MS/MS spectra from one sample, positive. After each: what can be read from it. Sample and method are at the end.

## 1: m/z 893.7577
- 431.3774:5
- 430.3756:28
- 429.3725:100 "C29H49O2+"
- 233.1519:2
- 219.1383:3
- 205.1222:5 "C13H17O2+"
- 191.1065:3
- 166.0960:3
- 165.0904:29 "C10H13O2+"
- 163.1114:7 "C11H15O+"
Annotation?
The ion is C58H101O6+. Observed at 9.1 min.

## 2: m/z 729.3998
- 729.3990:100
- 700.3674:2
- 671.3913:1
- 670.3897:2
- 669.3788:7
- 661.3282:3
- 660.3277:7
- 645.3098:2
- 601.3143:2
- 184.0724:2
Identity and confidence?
Unknown. Observed at 9.1 min.

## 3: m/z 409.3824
- 409.3818:64 "C30H49+ precursor"
- 189.1639:89 "C14H21+"
- 173.1320:61 "C13H17+"
- 163.1471:66 "C12H19+"
- 161.1331:97 "C12H17+"
- 149.1319:77 "C11H17+"
- 147.1177:65
- 135.1165:73 "C10H15+"
- 109.1008:100 "C8H13+"
- 107.0855:80 "C8H11+"
Identity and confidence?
The ion is C30H49+. Observed at 9.2 min.

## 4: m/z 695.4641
- 598.4907:38
- 597.4858:100 "C39H65O4+"
- 337.2743:29 "C21H37O3+"
- 335.2597:20
- 263.2342:24
- 261.2212:68 "C18H29O+"
- 147.1168:19 "C11H15+"
- 135.1167:20 "C10H15+"
- 121.1003:33 "C9H13+"
- 107.0857:20 "C8H11+"
What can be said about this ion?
C39H68O8P+; most likely C39H67O8P as [M+H]+. No structure assigned. Observed at 9.4 min.

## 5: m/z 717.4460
- 717.4435:34 "C39H67NaO8P+ precursor"
- 621.4819:14 "C39H66NaO4+"
- 620.4736:25
- 619.4672:100 "C39H64NaO4+"
- 617.4506:18
- 598.4880:40
- 597.4888:65
- 173.1548:16
- 133.1020:17 "C10H13+"
- 120.9662:41
Best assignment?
C39H67NaO8P+; most likely C39H67O8P as [M+Na]+. No structure assigned. Likely class: Glycerophospholipids. Observed at 9.5 min.

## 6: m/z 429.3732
- 219.1399:11
- 205.1218:17 "C13H17O2+"
- 203.1064:10 "C13H15O2+"
- 191.1076:10
- 187.1098:7
- 177.0902:29 "C11H13O2+"
- 166.0946:12
- 165.0911:100 "C10H13O2+"
- 163.1118:13 "C11H15O+"
- 149.0962:13 "C10H13O+"
Best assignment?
The ion is C29H49O2+. Observed at 9.5 min.
Candidates, with the chance of each: Cc1c(C)c2c(c(C)c1O)C=CC(C)(CCCC(C)CCCC(C)CCCC(C)C)O2 as [M+H]+ (0.12) | Tocopherylquinone, CC1=C(C)C(=O)C(CCC(C)(O)CCCC(C)CCCC(C)CCCC(C)C)=C(C)C1=O as [M+H-H2O]+ (0.09) | Cc1c(C)c2c(c(C)c1O)CCC(C)(CCCC(C)CCCC(C)CCCC(C)(C)O)O2 as [M+H-H2O]+ (0.04) | 13-hydroxy-alpha-tocopherol, Cc1c(C)c2c(c(C)c1O)CCC(C)(CCCC(C)CCCC(C)CCCC(C)CO)O2 as [M+H-H2O]+ (0.03) | none of these (0.72)

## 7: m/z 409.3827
- 231.2116:64 "C17H27+"
- 229.1951:90 "C17H25+"
- 203.1787:83 "C15H23+"
- 191.1798:50 "C14H23+"
- 189.1639:57 "C14H21+"
- 149.1315:65 "C11H17+"
- 137.1324:100 "C10H17+"
- 135.1173:90 "C10H15+"
- 109.1026:71
- 95.0869:73
Identity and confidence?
The ion is C30H49+. Observed at 9.7 min.

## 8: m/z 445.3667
- 417.3723:14 "C28H49O2+"
- 307.2991:14 "C21H39O+"
- 165.0915:18 "C10H13O2+"
- 165.0548:21 "C9H9O3+"
- 151.0746:15 "C9H11O2+"
- 149.1323:13 "C11H17+"
- 139.0752:100 "C8H11O2+"
- 137.0605:15 "C8H9O2+"
- 135.1168:12 "C10H15+"
- 107.0853:13 "C8H11+"
What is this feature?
The ion is C29H49O3+. Observed at 9.7 min.

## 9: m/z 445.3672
- 417.3715:16 "C28H49O2+"
- 165.0923:20
- 165.0533:23
- 151.0757:20 "C9H11O2+"
- 139.0754:100 "C8H11O2+"
- 137.0606:18
- 135.1162:15 "C10H15+"
- 121.1002:15 "C9H13+"
- 107.0852:22 "C8H11+"
- 95.0857:17 "C7H11+"
Best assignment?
The ion is C29H49O3+. Observed at 9.8 min.
Candidates for C29H48O3 [M+H]+, with the chance of each: Cc1c(C)c2c(c(C=O)c1O)CCC(C)(CCCC(C)CCCC(C)CCCC(C)C)O2 (0.08) | CC(=CCC1=C(C)C(=O)C2(C)OC2(C)C1=O)CCCC(C)CCCC(C)CCCC(C)C (0.04) | none of these (0.88)

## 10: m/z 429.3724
- 233.1531:10 "C15H21O2+"
- 219.1358:15
- 205.1215:17 "C13H17O2+"
- 191.1051:32
- 177.0931:25
- 165.0911:100 "C10H13O2+"
- 159.1160:10 "C12H15+"
- 149.0979:24
- 137.0938:12
- 107.0856:12 "C8H11+"
Identity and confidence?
The ion is C29H49O2+. Observed at 9.9 min.

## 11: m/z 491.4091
- 459.3837:27 "C30H51O3+"
- 427.3603:25
- 195.1025:23
- 189.1269:26 "C13H17O+"
- 189.0911:20 "C12H13O2+"
- 177.0900:100 "C11H13O2+"
- 175.1137:30
- 175.0757:33 "C11H11O2+"
- 171.1161:22 "C13H15+"
- 149.0982:26
Annotation?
The ion is C31H55O4+. Observed at 9.9 min.

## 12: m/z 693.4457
- 596.4698:30
- 595.4678:100 "C37H64NaO4+"
- 593.4602:20
- 574.4919:31
- 573.4878:85
- 261.2211:24 "C18H29O+"
- 120.9658:47
- 109.1007:26 "C8H13+"
- 107.0863:16 "C8H11+"
- 95.0860:19 "C7H11+"
What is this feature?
[M+Na]+ of PA 34:3, C37H67O8P. Observed at 10.0 min.

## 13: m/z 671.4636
- 574.4890:40
- 573.4877:100 "C37H65O4+"
- 335.2562:22 "C21H35O3+"
- 317.2473:23 "C21H33O2+"
- 313.2727:42 "C19H37O3+"
- 261.2210:86 "C18H29O+"
- 239.2382:17
- 155.0093:23 "C3H8O5P+"
- 149.1333:16 "C11H17+"
- 135.1184:25
What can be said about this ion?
C37H68O8P+; most likely C37H67O8P as [M+H]+. No structure assigned. Likely class: Glycerophospholipids. Observed at 10.0 min.

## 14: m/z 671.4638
- 574.4905:41
- 573.4865:100 "C37H65O4+"
- 335.2571:19 "C21H35O3+"
- 317.2506:19
- 313.2719:32 "C19H37O3+"
- 262.2253:20
- 261.2209:55 "C18H29O+"
- 239.2354:22
- 155.0098:16 "C3H8O5P+"
- 135.1173:17 "C10H15+"
What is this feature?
C37H68O8P+; most likely C37H67O8P as [M+H]+. No structure assigned. Likely class: Glycerophospholipids. Observed at 10.0 min.

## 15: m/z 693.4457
- 693.4471:27 "C37H67NaO8P+ precursor"
- 597.4828:8 "C37H66NaO4+"
- 596.4749:38 "C37H65NaO4+•"
- 595.4674:100 "C37H64NaO4+"
- 575.4963:11
- 574.4907:38
- 573.4874:97 "C35H66NaO4+"
- 261.2222:9 "C18H29O+"
- 239.2395:11
- 120.9660:24
Best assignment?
[M+Na]+ of PA 34:3, C37H67O8P. Observed at 10.2 min.

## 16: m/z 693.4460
- 693.4437:25 "C37H67NaO8P+ precursor"
- 597.4750:9
- 596.4720:33
- 595.4691:100 "C37H64NaO4+"
- 574.4930:37
- 573.4865:89 "C35H66NaO4+"
- 239.2359:11 "C16H31O+"
- 135.1172:8 "C10H15+"
- 120.9661:28
- 95.0865:9
Identity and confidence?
[M+Na]+ of PA 34:3, C37H67O8P. Observed at 10.2 min.

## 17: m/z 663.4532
- 663.4504:8 "C42H64O4P+ precursor"
- 608.3947:10
- 607.3888:24 "C38H56O4P+"
- 552.3318:24
- 551.3271:59 "C34H48O4P+"
- 496.2690:30
- 495.2656:100 "C30H40O4P+"
- 440.2065:9
- 439.2020:38 "C26H32O4P+"
- 383.1402:9 "C22H24O4P+"
What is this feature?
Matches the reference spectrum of Tris(2,4-di-tert-butylphenyl)phosphate. Formula C42H63O4P, ion [M+H]+, structure CC(C)(C)c1ccc(OP(=O)(Oc2ccc(C(C)(C)C)cc2C(C)(C)C)Oc2ccc(C(C)(C)C)cc2C(C)(C)C)c(C(C)(C)C)c1. (Organic phosphoric acids and derivatives). Observed at 10.2 min.

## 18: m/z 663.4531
- 608.3930:7
- 607.3892:18 "C38H56O4P+"
- 552.3318:16
- 551.3283:44 "C34H48O4P+"
- 497.2706:6
- 496.2675:29
- 495.2651:100 "C30H40O4P+"
- 440.2055:10
- 439.2024:40 "C26H32O4P+"
- 383.1383:11
Which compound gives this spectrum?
Tris(2,4-di-tert-butylphenyl)phosphate, C42H63O4P, [M+H]+, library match (level 2). SMILES CC(C)(C)c1ccc(OP(=O)(Oc2ccc(C(C)(C)C)cc2C(C)(C)C)Oc2ccc(C(C)(C)C)cc2C(C)(C)C)c(C(C)(C)C)c1. Observed at 10.3 min.

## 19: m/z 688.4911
- 686.4256:12
- 685.4403:16
- 595.4786:16
- 574.4866:50
- 573.4884:100
- 571.4664:15
- 335.2509:14
- 313.2779:19
- 261.2213:15 "C18H29O+"
- 239.2339:13
What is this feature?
The ion is C37H71NO8P+. Observed at 10.3 min.

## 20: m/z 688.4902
- 575.4915:10
- 574.4913:44
- 573.4877:100
- 313.2723:18 "C19H37O3+"
- 261.2246:16
- 239.2383:17
- 155.0124:12
- 135.1162:11 "C10H15+"
- 109.1030:13
- 95.0844:12
Best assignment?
The ion is C37H71NO8P+. Likely class: Glycerophospholipids. Observed at 10.3 min.

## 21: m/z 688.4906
- 595.4650:11
- 575.5020:12
- 574.4913:34
- 573.4852:100
- 313.2716:31
- 261.2183:19
- 239.2354:14
- 147.1171:12 "C11H15+"
- 135.1165:15 "C10H15+"
- 121.1012:13 "C9H13+"
Best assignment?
The ion is C37H71NO8P+. Observed at 10.4 min.

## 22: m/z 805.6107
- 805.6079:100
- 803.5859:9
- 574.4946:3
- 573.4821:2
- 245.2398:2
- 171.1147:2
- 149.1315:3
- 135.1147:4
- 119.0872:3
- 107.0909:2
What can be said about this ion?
Unknown. Observed at 10.5 min.

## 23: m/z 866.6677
- 866.6643:100 "C48H93NNaO10+ precursor"
- 864.5034:8
- 863.4830:7
- 862.4818:6
- 313.0832:5
- 240.0718:5 "C7H14NO8+"
- 239.0763:29 "C8H15O8+"
- 238.0796:21
- 237.0789:86 "C15H11NO2+•"
- 225.0448:6
Identity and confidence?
[M+Na]+ of HexCer 42:1;O4, C48H93NO10. This ion alone may not settle the call. Observed at 10.6 min.

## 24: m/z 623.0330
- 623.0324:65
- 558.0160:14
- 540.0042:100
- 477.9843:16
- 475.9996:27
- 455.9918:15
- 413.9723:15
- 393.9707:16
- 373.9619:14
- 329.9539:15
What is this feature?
No annotation. Observed at 10.6 min.

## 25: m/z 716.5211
- 622.4910:24
- 621.4825:38 "C34H70O7P+"
- 600.5031:19
- 599.5005:60
- 574.4895:35
- 573.4894:100 "C37H65O4+"
- 459.1903:25
- 437.1988:18
- 261.2231:17
- 120.9655:29
What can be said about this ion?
The ion is C39H75NO8P+. Likely class: Glycerophospholipids. Observed at 10.6 min.
Candidates for C39H71O8P [M+NH4]+, with the chance of each: CCC=CCC=CCC=CCCCCCCCC(=O)OC(COC(=O)CCCCCCCCCCCCCCC)COP(=O)(O)OCC (0.30) | CCC=CCC=CCC=CCCCCCCCC(=O)OCC(COP(=O)(O)OCC)OC(=O)CCCCCCCCCCCCCCC (in silico) (0.03) | none of these (0.67)

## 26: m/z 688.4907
- 574.4951:26 "C33H69NO4P+"
- 573.4859:100
- 431.0824:16
- 359.0301:20
- 335.2474:16
- 261.2163:22
- 239.2356:24 "C16H31O+"
- 225.0452:16
- 155.0122:13
- 95.0867:12
Annotation?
The ion is C37H71NO8P+. Observed at 10.7 min.

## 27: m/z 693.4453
- 693.4476:30 "C37H67NaO8P+ precursor"
- 596.4742:36
- 595.4680:100 "C37H64NaO4+"
- 575.4948:12
- 574.4926:38
- 573.4871:96 "C35H66NaO4+"
- 261.2189:13 "C16H30NaO+"
- 239.2357:14 "C16H31O+"
- 121.1021:24
- 120.9656:31
Identity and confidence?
[M+Na]+ of PA 34:3, C37H67O8P. Observed at 10.7 min.

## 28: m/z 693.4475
- 693.4446:22 "C37H67NaO8P+ precursor"
- 596.4725:28
- 595.4664:100 "C37H64NaO4+"
- 574.4899:34
- 573.4857:94 "C35H66NaO4+"
- 261.2272:14
- 239.2368:16 "C16H31O+"
- 121.0999:13
- 120.9672:28
- 109.1022:12
What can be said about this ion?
[M+Na]+ of PA 34:3, C37H67O8P. Observed at 10.7 min.

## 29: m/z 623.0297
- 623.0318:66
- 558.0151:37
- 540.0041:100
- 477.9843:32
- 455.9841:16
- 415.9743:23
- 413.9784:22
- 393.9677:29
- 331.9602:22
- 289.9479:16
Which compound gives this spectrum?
No confident match or formula. Observed at 11.2 min.

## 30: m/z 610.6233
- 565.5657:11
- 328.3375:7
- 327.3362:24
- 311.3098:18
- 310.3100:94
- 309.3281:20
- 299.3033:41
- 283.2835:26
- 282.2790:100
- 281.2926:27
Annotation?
No confident match or formula. Observed at 11.4 min.

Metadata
Organism or sample type: Acer (maple)
Mass spectrometer: maXis
Study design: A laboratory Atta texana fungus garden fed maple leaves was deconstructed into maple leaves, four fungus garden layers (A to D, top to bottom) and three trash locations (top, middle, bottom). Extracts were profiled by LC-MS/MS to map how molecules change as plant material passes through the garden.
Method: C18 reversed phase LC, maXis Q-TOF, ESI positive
Extract: dichloromethane-methanol (2:1)
Material: maple leaves
Project: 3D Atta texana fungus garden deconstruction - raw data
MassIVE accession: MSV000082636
